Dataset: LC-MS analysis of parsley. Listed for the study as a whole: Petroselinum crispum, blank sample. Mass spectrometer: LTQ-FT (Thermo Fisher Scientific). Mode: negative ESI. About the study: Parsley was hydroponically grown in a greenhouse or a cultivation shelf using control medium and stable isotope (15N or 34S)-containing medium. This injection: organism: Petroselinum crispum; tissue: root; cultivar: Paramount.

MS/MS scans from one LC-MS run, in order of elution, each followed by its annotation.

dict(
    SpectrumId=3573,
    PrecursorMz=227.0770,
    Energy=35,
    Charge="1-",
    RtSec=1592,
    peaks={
    181.0720: (999, "C6H13O6-"),
    211.0496: 50
}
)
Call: The ion is C7H15O8-.

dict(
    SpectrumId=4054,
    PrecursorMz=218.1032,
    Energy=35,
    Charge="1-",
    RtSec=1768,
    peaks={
    88.0048: (999, "C2H2NO3-"),
    146.0408: 130
}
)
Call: The ion is C9H16NO5-. Likely class: Carboxylic acids and derivatives.

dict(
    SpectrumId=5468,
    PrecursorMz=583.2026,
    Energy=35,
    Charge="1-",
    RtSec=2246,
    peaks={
    327.1641: 158,
    375.1074: (999, "C19H19O8-"),
    536.2544: 24,
    536.8712: 216
}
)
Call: The ion is C27H35O14-.

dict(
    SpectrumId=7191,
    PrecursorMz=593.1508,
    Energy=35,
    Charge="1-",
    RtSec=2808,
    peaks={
    284.0651: 192,
    299.0988: (999, "C10H19O10-"),
    341.1328: 39
}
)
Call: The ion is C27H29O15-.

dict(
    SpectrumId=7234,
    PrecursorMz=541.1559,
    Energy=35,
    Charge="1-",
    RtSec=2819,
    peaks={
    159.9895: 39,
    203.0360: (999, "C11H7O4-"),
    337.1344: 22
}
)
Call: The ion is C24H29O14-.

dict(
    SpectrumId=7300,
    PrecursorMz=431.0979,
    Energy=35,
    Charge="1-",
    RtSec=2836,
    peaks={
    268.2140: 121,
    269.0668: (999, "C12H13O7-"),
    311.0576: 35
}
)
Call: The ion is C21H19O10-.

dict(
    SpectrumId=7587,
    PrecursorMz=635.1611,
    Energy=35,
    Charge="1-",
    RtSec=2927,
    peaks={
    284.0622: 230,
    299.0782: (999, "C13H15O8-"),
    341.1605: (60, "C17H25O7-"),
    473.2006: 29,
    503.2009: 22,
    575.2099: 244,
    593.3349: 316
}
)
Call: The ion is C29H31O16-.
Chance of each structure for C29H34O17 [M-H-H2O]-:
Monoxerutin, CC1OC(OCC2OC(Oc3c(-c4ccc(O)c(O)c4)oc4cc(OCCO)cc(O)c4c3=O)C(O)C(O)C2O)C(O)C(O)C1O (24%)
something else (76%)

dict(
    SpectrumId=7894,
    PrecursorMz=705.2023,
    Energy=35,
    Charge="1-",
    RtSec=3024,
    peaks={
    269.0627: 397,
    270.0660: 52,
    435.2708: 88,
    545.2299: (999, "C30H28F3N6O-"),
    546.2210: 339,
    563.2145: 444,
    564.2433: (136, "C30H32F2N5O4-"),
    585.2784: 23
}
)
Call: Ion C32H37BrF3N6O4-; neutral C32H38BrF3N6O4, RDBE 15; structure open.

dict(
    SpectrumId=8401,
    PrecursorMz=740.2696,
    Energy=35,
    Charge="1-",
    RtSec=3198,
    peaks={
    254.0420: 47,
    272.1457: 82,
    288.1533: 117,
    306.1058: 608,
    315.3449: 56,
    406.1382: 42,
    424.3094: 92,
    450.1334: (47, "C26H19F3NO3-"),
    468.1477: 702,
    486.2299: 87,
    560.3347: 74,
    586.2347: 86,
    604.3399: (271, "C38H45F3NO2-"),
    622.2624: 999,
    640.3435: 149,
    696.2804: (68, "C38H46BrF3N3O-"),
    704.3629: 45,
    722.2554: (223, "C39H44BrF3N3O2-")
}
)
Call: Formula C39H47BrF3N3O3 ([M-H]-), rings plus double bonds: 16. No structure assigned.

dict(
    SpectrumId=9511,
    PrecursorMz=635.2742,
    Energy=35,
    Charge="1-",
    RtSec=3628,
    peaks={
    214.0084: 22,
    325.2582: 41,
    343.1637: 79,
    359.1443: 77,
    377.1783: 999,
    591.4621: 22,
    617.2640: (48, "C31H34FN8O5-")
}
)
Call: Ion C31H36FN8O6-; neutral C31H37FN8O6, RDBE 17; structure open.

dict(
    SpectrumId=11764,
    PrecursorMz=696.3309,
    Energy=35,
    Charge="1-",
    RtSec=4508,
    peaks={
    254.1182: 85,
    272.2211: (64, "C11H26N7O-"),
    288.1517: 37,
    306.1315: (999, "C12H16N7O3-"),
    678.5107: 39
}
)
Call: Best formula C38H44FN7O5 as [M-H]-; not identified further.

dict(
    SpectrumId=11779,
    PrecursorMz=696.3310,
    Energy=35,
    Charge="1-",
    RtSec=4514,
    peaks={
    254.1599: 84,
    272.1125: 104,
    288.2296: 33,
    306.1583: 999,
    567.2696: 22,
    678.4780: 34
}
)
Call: C38H43FN7O5- fits the precursor and fragments; [M-H]- of C38H44FN7O5. Structure not assigned.

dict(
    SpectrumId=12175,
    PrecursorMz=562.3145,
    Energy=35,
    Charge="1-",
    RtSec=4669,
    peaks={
    269.0657: 486,
    277.1164: 21,
    431.3004: 80,
    502.3069: (999, "C26H47O7P-•"),
    543.9487: 27
}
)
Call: Formula C27H50NO9P ([M-H]-), rings plus double bonds: 4. No structure assigned.

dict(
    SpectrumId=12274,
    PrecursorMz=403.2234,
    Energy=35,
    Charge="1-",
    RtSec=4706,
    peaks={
    357.2186: (999, "C21H29N2O3-")
}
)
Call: The ion is C22H31N2O5-.
